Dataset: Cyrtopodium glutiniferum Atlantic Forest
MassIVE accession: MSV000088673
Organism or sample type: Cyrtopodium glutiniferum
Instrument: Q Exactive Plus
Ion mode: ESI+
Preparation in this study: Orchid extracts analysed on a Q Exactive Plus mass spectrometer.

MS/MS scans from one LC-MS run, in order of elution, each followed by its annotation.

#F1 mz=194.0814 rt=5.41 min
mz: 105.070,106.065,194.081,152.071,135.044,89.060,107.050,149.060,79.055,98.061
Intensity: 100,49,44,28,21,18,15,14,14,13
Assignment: Ion formula C10H12NO3+; adduct and structure open.
Peak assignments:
- m/z 79.055 C6H7+
- m/z 89.060 C4H9O2+
- m/z 98.061 C5H8NO+
- m/z 105.070 C8H9+
- m/z 106.065 C7H8N+
- m/z 107.050 C7H7O+
- m/z 135.044 C8H7O2+
- m/z 149.060 C9H9O2+
- m/z 152.071 C8H10NO2+
- m/z 194.081 C10H12NO3+ (precursor)

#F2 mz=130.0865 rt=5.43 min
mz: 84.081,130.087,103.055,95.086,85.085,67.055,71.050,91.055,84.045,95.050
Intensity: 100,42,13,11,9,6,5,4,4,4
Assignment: Likely formula C6H11NO2 ([M+H]+, ion C6H12NO2+).
Peak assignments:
- m/z 67.055 C5H7+
- m/z 71.050 C4H7O+
- m/z 84.045 C4H6NO+
- m/z 84.081 C5H10N+
- m/z 130.087 C6H12NO2+ (precursor)

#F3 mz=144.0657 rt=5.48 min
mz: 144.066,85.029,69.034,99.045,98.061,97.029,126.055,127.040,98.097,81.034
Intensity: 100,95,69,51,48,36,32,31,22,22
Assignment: Ion formula C6H10NO3+; adduct and structure open.
Peak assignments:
- m/z 69.034 C4H5O+
- m/z 81.034 C5H5O+
- m/z 85.029 C4H5O2+
- m/z 97.029 C5H5O2+
- m/z 98.061 C5H8NO+
- m/z 99.045 C5H7O2+
- m/z 126.055 C6H8NO2+
- m/z 127.040 C6H7O3+
- m/z 144.066 C6H10NO3+ (precursor)

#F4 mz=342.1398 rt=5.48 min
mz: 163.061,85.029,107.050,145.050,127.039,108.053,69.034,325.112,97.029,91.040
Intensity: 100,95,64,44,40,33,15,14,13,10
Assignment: Ion formula C12H24NO10+; adduct and structure open.
Peak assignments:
- m/z 69.034 C4H5O+
- m/z 85.029 C4H5O2+
- m/z 91.040 C3H7O3+
- m/z 97.029 C5H5O2+
- m/z 107.050 C7H7O+
- m/z 127.039 C6H7O3+
- m/z 145.050 C6H9O4+
- m/z 163.061 C6H11O5+

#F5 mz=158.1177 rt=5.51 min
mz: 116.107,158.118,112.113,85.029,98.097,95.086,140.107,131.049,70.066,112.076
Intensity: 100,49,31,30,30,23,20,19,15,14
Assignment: Likely formula C8H15NO2 ([M+H]+, ion C8H16NO2+).
Ranked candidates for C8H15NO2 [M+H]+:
- 2-aminooct-4-enoic acid, CCCC=CCC(N)C(=O)O 34%
- none of these 66%
Peak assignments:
- m/z 70.066 C4H8N+
- m/z 85.029 C4H5O2+
- m/z 95.086 C7H11+
- m/z 98.097 C6H12N+
- m/z 112.076 C6H10NO+
- m/z 112.113 C7H14N+
- m/z 116.107 C6H14NO+
- m/z 140.107 C8H14NO+
- m/z 158.118 C8H16NO2+ (precursor)

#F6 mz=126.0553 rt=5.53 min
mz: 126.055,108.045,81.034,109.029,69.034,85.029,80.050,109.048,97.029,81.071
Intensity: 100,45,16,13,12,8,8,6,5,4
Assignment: Ion formula C6H8NO2+; adduct and structure open.
Peak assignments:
- m/z 69.034 C4H5O+
- m/z 80.050 C5H6N+
- m/z 81.034 C5H5O+
- m/z 85.029 C4H5O2+
- m/z 97.029 C5H5O2+
- m/z 108.045 C6H6NO+
- m/z 109.029 C6H5O2+
- m/z 126.055 C6H8NO2+ (precursor)

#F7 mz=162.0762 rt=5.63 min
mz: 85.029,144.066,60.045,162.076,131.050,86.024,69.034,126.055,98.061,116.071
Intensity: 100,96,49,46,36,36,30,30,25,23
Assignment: Ion formula C6H12NO4+; adduct and structure open.
Ranked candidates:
- 2-amino-3,4,5,6-tetrahydroxyhexanal, NC(C=O)C(O)C(O)C(O)CO as [M+H-H2O]+ 11%
- Glucosamine, NC1C(O)OC(CO)C(O)C1O as [M+H-H2O]+ 5%
- 3-amino-2,3-dideoxy-scyllo-inosose, NC1CC(=O)C(O)C(O)C1O as [M+H]+ 3%
- none of these 81%
Peak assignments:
- m/z 60.045 C2H6NO+
- m/z 69.034 C4H5O+
- m/z 85.029 C4H5O2+
- m/z 86.024 C3H4NO2+
- m/z 98.061 C5H8NO+
- m/z 116.071 C5H10NO2+
- m/z 126.055 C6H8NO2+
- m/z 144.066 C6H10NO3+
- m/z 162.076 C6H12NO4+ (precursor)

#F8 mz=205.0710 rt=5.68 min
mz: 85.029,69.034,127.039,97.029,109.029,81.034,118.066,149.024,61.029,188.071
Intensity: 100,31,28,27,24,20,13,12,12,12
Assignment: Ion formula C8H13O6+; adduct and structure open.
Peak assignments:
- m/z 61.029 C2H5O2+
- m/z 69.034 C4H5O+
- m/z 81.034 C5H5O+
- m/z 85.029 C4H5O2+
- m/z 97.029 C5H5O2+
- m/z 109.029 C6H5O2+
- m/z 127.039 C6H7O3+

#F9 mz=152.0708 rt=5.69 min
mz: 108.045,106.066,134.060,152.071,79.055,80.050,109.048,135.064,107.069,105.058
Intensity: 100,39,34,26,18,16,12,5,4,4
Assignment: Ion formula C8H10NO2+; adduct and structure open. May be an in-source fragment.
Peak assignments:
- m/z 79.055 C6H7+
- m/z 80.050 C5H6N+
- m/z 106.066 C7H8N+
- m/z 108.045 C6H6NO+
- m/z 134.060 C8H8NO+
- m/z 152.071 C8H10NO2+ (precursor)

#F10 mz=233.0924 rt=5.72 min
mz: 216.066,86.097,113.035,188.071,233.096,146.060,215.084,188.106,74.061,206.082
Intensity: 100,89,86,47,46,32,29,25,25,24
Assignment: Likely formula C12H12N2O3 ([M+H]+, ion C12H13N2O3+).
Peak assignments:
- m/z 74.061 C3H8NO+
- m/z 113.035 C4H5N2O2+
- m/z 146.060 C9H8NO+
- m/z 188.071 C11H10NO2+
- m/z 206.082 C11H12NO3+
- m/z 216.066 C12H10NO3+
- m/z 233.096 C12H13N2O3+ (precursor)

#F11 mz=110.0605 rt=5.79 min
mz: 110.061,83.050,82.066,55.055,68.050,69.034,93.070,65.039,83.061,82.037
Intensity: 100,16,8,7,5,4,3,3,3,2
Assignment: Ion formula C6H8NO+; adduct and structure open.
Peak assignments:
- m/z 55.055 C4H7+
- m/z 65.039 C5H5+
- m/z 68.050 C4H6N+
- m/z 69.034 C4H5O+
- m/z 82.066 C5H8N+
- m/z 83.050 C5H7O+
- m/z 110.061 C6H8NO+ (precursor)

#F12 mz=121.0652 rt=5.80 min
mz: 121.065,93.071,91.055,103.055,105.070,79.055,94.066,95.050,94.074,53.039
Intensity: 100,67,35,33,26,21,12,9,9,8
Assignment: Ion formula C8H9O+; adduct and structure open.
Peak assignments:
- m/z 53.039 C4H5+
- m/z 79.055 C6H7+
- m/z 91.055 C7H7+
- m/z 93.071 C7H9+
- m/z 95.050 C6H7O+
- m/z 103.055 C8H7+
- m/z 121.065 C8H9O+ (precursor)

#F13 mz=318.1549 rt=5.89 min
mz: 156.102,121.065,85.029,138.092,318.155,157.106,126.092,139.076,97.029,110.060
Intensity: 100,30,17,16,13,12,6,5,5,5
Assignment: Ion formula C14H24NO7+; adduct and structure open.
Peak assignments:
- m/z 85.029 C4H5O2+
- m/z 97.029 C5H5O2+
- m/z 110.060 C6H8NO+
- m/z 121.065 C8H9O+
- m/z 126.092 C7H12NO+
- m/z 138.092 C8H12NO+
- m/z 139.076 C8H11O2+
- m/z 156.102 C8H14NO2+
- m/z 318.155 C14H24NO7+ (precursor)

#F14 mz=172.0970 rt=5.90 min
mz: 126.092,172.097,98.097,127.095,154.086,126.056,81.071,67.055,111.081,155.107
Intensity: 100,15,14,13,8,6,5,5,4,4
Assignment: Ion formula C8H14NO3+; adduct and structure open.
Peak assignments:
- m/z 67.055 C5H7+
- m/z 81.071 C6H9+
- m/z 98.097 C6H12N+
- m/z 111.081 C7H11O+
- m/z 126.056 C6H8NO2+
- m/z 126.092 C7H12NO+
- m/z 154.086 C8H12NO2+
- m/z 172.097 C8H14NO3+ (precursor)

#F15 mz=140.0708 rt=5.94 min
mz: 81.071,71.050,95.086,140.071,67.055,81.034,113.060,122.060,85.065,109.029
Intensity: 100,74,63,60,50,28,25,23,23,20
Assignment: Ion formula C7H10NO2+; adduct and structure open.
Peak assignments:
- m/z 67.055 C5H7+
- m/z 71.050 C4H7O+
- m/z 81.034 C5H5O+
- m/z 81.071 C6H9+
- m/z 85.065 C5H9O+
- m/z 109.029 C6H5O2+
- m/z 113.060 C6H9O2+
- m/z 122.060 C7H8NO+
- m/z 140.071 C7H10NO2+ (precursor)

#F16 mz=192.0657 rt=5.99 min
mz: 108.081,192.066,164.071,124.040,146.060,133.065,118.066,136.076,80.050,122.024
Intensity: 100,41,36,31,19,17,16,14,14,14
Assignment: Ion formula C10H10NO3+; adduct and structure open.
Peak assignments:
- m/z 80.050 C5H6N+
- m/z 108.081 C7H10N+
- m/z 118.066 C8H8N+
- m/z 122.024 C6H4NO2+
- m/z 124.040 C6H6NO2+
- m/z 133.065 C9H9O+
- m/z 136.076 C8H10NO+
- m/z 146.060 C9H8NO+
- m/z 164.071 C9H10NO2+
- m/z 192.066 C10H10NO3+ (precursor)

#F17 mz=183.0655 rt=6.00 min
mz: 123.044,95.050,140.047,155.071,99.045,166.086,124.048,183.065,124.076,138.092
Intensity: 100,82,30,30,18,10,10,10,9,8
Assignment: Ion formula C9H11O4+; adduct and structure open.
Peak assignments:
- m/z 95.050 C6H7O+
- m/z 99.045 C5H7O2+
- m/z 123.044 C7H7O2+
- m/z 140.047 C7H8O3+•
- m/z 155.071 C8H11O3+
- m/z 183.065 C9H11O4+ (precursor)

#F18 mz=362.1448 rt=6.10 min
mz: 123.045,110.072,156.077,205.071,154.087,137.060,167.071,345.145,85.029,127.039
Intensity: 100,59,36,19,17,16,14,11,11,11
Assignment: Likely formula C15H20O9 ([M+NH4]+, ion C15H24NO9+).
Peak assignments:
- m/z 85.029 C4H5O2+
- m/z 123.045 C7H7O2+
- m/z 127.039 C6H7O3+
- m/z 137.060 C8H9O2+
- m/z 154.087 C8H12NO2+
- m/z 167.071 C9H11O3+
- m/z 205.071 C8H13O6+

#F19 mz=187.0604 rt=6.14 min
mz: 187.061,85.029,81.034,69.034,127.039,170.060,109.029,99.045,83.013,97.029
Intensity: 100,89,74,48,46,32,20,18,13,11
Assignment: Ion formula C8H11O5+; adduct and structure open.
Ranked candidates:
- CC(=O)OC1C2OCC(O2)C(O)C1O as [M+H-H2O]+ 15%
- CC(=O)OC1C(O)C2COC(O2)C1O as [M+H-H2O]+ 12%
- CC(=O)OC1C2OCC(O2)C2OC21 as [M+H]+ 3%
- none of these 70%
Peak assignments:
- m/z 69.034 C4H5O+
- m/z 81.034 C5H5O+
- m/z 83.013 C4H3O2+
- m/z 85.029 C4H5O2+
- m/z 97.029 C5H5O2+
- m/z 99.045 C5H7O2+
- m/z 109.029 C6H5O2+
- m/z 127.039 C6H7O3+
- m/z 187.061 C8H11O5+ (precursor)

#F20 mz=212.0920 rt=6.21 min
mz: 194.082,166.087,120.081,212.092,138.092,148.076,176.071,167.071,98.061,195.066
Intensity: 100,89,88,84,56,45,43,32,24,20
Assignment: Likely formula C10H13NO4 ([M+H]+, ion C10H14NO4+).
Peak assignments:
- m/z 98.061 C5H8NO+
- m/z 120.081 C8H10N+
- m/z 138.092 C8H12NO+
- m/z 148.076 C9H10NO+
- m/z 166.087 C9H12NO2+
- m/z 167.071 C9H11O3+
- m/z 176.071 C10H10NO2+
- m/z 194.082 C10H12NO3+
- m/z 195.066 C10H11O4+
- m/z 212.092 C10H14NO4+ (precursor)

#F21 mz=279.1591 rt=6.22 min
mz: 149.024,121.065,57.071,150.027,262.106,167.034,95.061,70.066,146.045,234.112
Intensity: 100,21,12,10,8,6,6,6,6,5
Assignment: Likely formula C16H22O4 ([M+H]+, ion C16H23O4+).
Ranked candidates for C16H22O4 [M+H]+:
- Octyl hydrogen phthalate, CCCCCCCCOC(=O)c1ccccc1C(=O)O 20%
- Dibutyl phthalate, CCCCOC(=O)c1ccccc1C(=O)OCCCC 7%
- Diisobutyl phthalate, CC(C)COC(=O)c1ccccc1C(=O)OCC(C)C 6%
- none of these 67%
Peak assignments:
- m/z 57.071 C4H9+
- m/z 121.065 C8H9O+
- m/z 149.024 C8H5O3+
- m/z 167.034 C8H7O4+

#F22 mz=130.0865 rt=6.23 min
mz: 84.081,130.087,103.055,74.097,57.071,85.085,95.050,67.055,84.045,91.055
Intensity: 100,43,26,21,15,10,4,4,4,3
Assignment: Likely formula C6H11NO2 ([M+H]+, ion C6H12NO2+).
Peak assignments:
- m/z 57.071 C4H9+
- m/z 74.097 C4H12N+
- m/z 84.081 C5H10N+
- m/z 95.050 C6H7O+
- m/z 130.087 C6H12NO2+ (precursor)

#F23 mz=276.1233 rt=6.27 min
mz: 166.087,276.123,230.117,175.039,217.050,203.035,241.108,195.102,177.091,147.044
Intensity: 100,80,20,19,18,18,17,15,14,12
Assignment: Ion formula C15H18NO4+; adduct and structure open.
Peak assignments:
- m/z 147.044 C9H7O2+
- m/z 166.087 C9H12NO2+
- m/z 175.039 C10H7O3+
- m/z 177.091 C11H13O2+
- m/z 195.102 C11H15O3+
- m/z 203.035 C11H7O4+
- m/z 217.050 C12H9O4+
- m/z 276.123 C15H18NO4+ (precursor)

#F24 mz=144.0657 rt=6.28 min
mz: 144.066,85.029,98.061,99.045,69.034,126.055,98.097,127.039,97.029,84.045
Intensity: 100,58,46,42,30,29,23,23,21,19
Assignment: Ion formula C6H10NO3+; adduct and structure open.
Peak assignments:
- m/z 69.034 C4H5O+
- m/z 84.045 C4H6NO+
- m/z 85.029 C4H5O2+
- m/z 97.029 C5H5O2+
- m/z 98.061 C5H8NO+
- m/z 99.045 C5H7O2+
- m/z 126.055 C6H8NO2+
- m/z 127.039 C6H7O3+
- m/z 144.066 C6H10NO3+ (precursor)

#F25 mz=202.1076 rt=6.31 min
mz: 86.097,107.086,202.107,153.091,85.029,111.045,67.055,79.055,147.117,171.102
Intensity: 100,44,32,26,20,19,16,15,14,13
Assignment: Ion formula C9H16NO4+; adduct and structure open.
Peak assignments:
- m/z 67.055 C5H7+
- m/z 79.055 C6H7+
- m/z 85.029 C4H5O2+
- m/z 86.097 C5H12N+
- m/z 107.086 C8H11+
- m/z 111.045 C6H7O2+
- m/z 202.107 C9H16NO4+ (precursor)

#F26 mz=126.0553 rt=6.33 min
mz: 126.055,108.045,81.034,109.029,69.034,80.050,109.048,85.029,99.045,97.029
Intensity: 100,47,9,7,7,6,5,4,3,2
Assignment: Ion formula C6H8NO2+; adduct and structure open.
Peak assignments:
- m/z 69.034 C4H5O+
- m/z 80.050 C5H6N+
- m/z 81.034 C5H5O+
- m/z 85.029 C4H5O2+
- m/z 97.029 C5H5O2+
- m/z 99.045 C5H7O2+
- m/z 108.045 C6H6NO+
- m/z 109.029 C6H5O2+
- m/z 126.055 C6H8NO2+ (precursor)

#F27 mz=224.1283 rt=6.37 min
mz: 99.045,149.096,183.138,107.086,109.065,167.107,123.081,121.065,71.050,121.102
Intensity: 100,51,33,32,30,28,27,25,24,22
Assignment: Ion formula C12H18NO3+; adduct and structure open.
Peak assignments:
- m/z 71.050 C4H7O+
- m/z 99.045 C5H7O2+
- m/z 107.086 C8H11+
- m/z 109.065 C7H9O+
- m/z 121.065 C8H9O+
- m/z 121.102 C9H13+
- m/z 123.081 C8H11O+
- m/z 149.096 C10H13O+
- m/z 167.107 C10H15O2+

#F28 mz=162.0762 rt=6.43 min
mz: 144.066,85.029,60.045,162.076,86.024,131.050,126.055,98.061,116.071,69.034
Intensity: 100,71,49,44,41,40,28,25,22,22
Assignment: Ion formula C6H12NO4+; adduct and structure open.
Ranked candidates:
- 2-amino-3,4,5,6-tetrahydroxyhexanal, NC(C=O)C(O)C(O)C(O)CO as [M+H-H2O]+ 11%
- Glucosamine, NC1C(O)OC(CO)C(O)C1O as [M+H-H2O]+ 5%
- 3-amino-2,3-dideoxy-scyllo-inosose, NC1CC(=O)C(O)C(O)C1O as [M+H]+ 3%
- none of these 81%
Peak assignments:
- m/z 60.045 C2H6NO+
- m/z 69.034 C4H5O+
- m/z 85.029 C4H5O2+
- m/z 86.024 C3H4NO2+
- m/z 98.061 C5H8NO+
- m/z 116.071 C5H10NO2+
- m/z 126.055 C6H8NO2+
- m/z 144.066 C6H10NO3+
- m/z 162.076 C6H12NO4+ (precursor)

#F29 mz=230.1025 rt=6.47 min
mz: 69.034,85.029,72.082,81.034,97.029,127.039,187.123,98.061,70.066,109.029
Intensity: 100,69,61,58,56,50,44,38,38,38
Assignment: Ion formula C10H16NO5+; adduct and structure open.
Peak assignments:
- m/z 69.034 C4H5O+
- m/z 70.066 C4H8N+
- m/z 72.082 C4H10N+
- m/z 81.034 C5H5O+
- m/z 85.029 C4H5O2+
- m/z 97.029 C5H5O2+
- m/z 98.061 C5H8NO+
- m/z 109.029 C6H5O2+
- m/z 127.039 C6H7O3+

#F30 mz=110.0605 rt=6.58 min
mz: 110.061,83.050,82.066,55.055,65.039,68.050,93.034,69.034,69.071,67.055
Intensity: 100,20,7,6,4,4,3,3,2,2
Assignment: Ion formula C6H8NO+; adduct and structure open.
Peak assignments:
- m/z 55.055 C4H7+
- m/z 65.039 C5H5+
- m/z 67.055 C5H7+
- m/z 68.050 C4H6N+
- m/z 69.034 C4H5O+
- m/z 82.066 C5H8N+
- m/z 83.050 C5H7O+
- m/z 93.034 C6H5O+
- m/z 110.061 C6H8NO+ (precursor)

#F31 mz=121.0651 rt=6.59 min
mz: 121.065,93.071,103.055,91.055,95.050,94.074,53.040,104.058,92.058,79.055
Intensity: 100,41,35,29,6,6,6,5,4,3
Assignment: Ion formula C8H9O+; adduct and structure open.
Peak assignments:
- m/z 53.040 C4H5+
- m/z 79.055 C6H7+
- m/z 91.055 C7H7+
- m/z 93.071 C7H9+
- m/z 95.050 C6H7O+
- m/z 103.055 C8H7+
- m/z 121.065 C8H9O+ (precursor)

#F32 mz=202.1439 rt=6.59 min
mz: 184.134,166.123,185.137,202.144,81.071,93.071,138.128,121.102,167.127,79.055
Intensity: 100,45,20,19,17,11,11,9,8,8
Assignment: Likely formula C10H19NO3 ([M+H]+, ion C10H20NO3+).
Ranked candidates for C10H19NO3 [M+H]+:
- 10-amino-9-oxodecanoic acid, NCC(=O)CCCCCCCC(=O)O 10%
- none of these 90%
Peak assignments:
- m/z 79.055 C6H7+
- m/z 81.071 C6H9+
- m/z 93.071 C7H9+
- m/z 121.102 C9H13+
- m/z 138.128 C9H16N+
- m/z 166.123 C10H16NO+
- m/z 184.134 C10H18NO2+
- m/z 202.144 C10H20NO3+ (precursor)

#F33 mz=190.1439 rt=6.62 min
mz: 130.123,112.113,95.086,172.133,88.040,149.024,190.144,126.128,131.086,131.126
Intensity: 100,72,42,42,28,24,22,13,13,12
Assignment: Likely formula C9H19NO3 ([M+H]+, ion C9H20NO3+).
Ranked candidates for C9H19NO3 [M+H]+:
- CCCCCC(O)C(N)CC(=O)O (in silico) 13%
- none of these 87%
Peak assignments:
- m/z 88.040 C3H6NO2+
- m/z 95.086 C7H11+
- m/z 112.113 C7H14N+
- m/z 126.128 C8H16N+
- m/z 130.123 C7H16NO+
- m/z 172.133 C9H18NO2+
- m/z 190.144 C9H20NO3+ (precursor)

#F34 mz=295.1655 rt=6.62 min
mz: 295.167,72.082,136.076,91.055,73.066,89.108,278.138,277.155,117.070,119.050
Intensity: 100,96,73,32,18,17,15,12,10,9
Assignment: Likely formula C15H22N2O4 ([M+H]+, ion C15H23N2O4+).
Peak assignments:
- m/z 72.082 C4H10N+
- m/z 73.066 C4H9O+
- m/z 89.108 C4H13N2+
- m/z 91.055 C7H7+
- m/z 117.070 C9H9+
- m/z 119.050 C8H7O+
- m/z 136.076 C8H10NO+
- m/z 277.155 C15H21N2O3+
- m/z 295.167 C15H23N2O4+ (precursor)

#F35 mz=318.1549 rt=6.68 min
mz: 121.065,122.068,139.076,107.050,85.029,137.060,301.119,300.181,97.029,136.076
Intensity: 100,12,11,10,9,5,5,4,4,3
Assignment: Likely formula C14H20O7 ([M+NH4]+, ion C14H24NO7+).
Peak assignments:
- m/z 85.029 C4H5O2+
- m/z 107.050 C7H7O+
- m/z 121.065 C8H9O+
- m/z 137.060 C8H9O2+
- m/z 139.076 C8H11O2+

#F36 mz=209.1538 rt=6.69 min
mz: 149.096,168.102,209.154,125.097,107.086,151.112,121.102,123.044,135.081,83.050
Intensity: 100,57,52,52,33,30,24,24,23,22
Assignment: Ion formula C13H21O2+; adduct and structure open.
Ranked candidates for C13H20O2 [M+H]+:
- CC(=O)C=CC12OC1(C)CCCC2(C)C 19%
- Theaspirone, CC1=CC(=O)CC(C)(C)C12CCC(C)O2 3%
- none of these 78%
Peak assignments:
- m/z 83.050 C5H7O+
- m/z 107.086 C8H11+
- m/z 121.102 C9H13+
- m/z 123.044 C7H7O2+
- m/z 125.097 C8H13O+
- m/z 135.081 C9H11O+
- m/z 149.096 C10H13O+
- m/z 151.112 C10H15O+
- m/z 209.154 C13H21O2+ (precursor)

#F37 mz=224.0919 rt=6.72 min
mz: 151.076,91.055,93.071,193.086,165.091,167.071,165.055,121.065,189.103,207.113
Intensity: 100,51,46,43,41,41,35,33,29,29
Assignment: Ion formula C11H14NO4+; adduct and structure open.
Peak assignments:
- m/z 91.055 C7H7+
- m/z 93.071 C7H9+
- m/z 121.065 C8H9O+
- m/z 151.076 C9H11O2+
- m/z 165.055 C9H9O3+
- m/z 165.091 C10H13O2+
- m/z 167.071 C9H11O3+

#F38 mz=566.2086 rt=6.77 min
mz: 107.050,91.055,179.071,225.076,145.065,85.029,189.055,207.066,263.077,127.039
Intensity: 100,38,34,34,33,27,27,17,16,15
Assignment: Likely formula C23H32O15 ([M+NH4]+, ion C23H36NO15+).
Peak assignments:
- m/z 85.029 C4H5O2+
- m/z 91.055 C7H7+
- m/z 107.050 C7H7O+
- m/z 127.039 C6H7O3+
- m/z 145.065 C10H9O+
- m/z 179.071 C10H11O3+
- m/z 189.055 C11H9O3+
- m/z 207.066 C11H11O4+
- m/z 225.076 C11H13O5+
- m/z 263.077 C10H15O8+
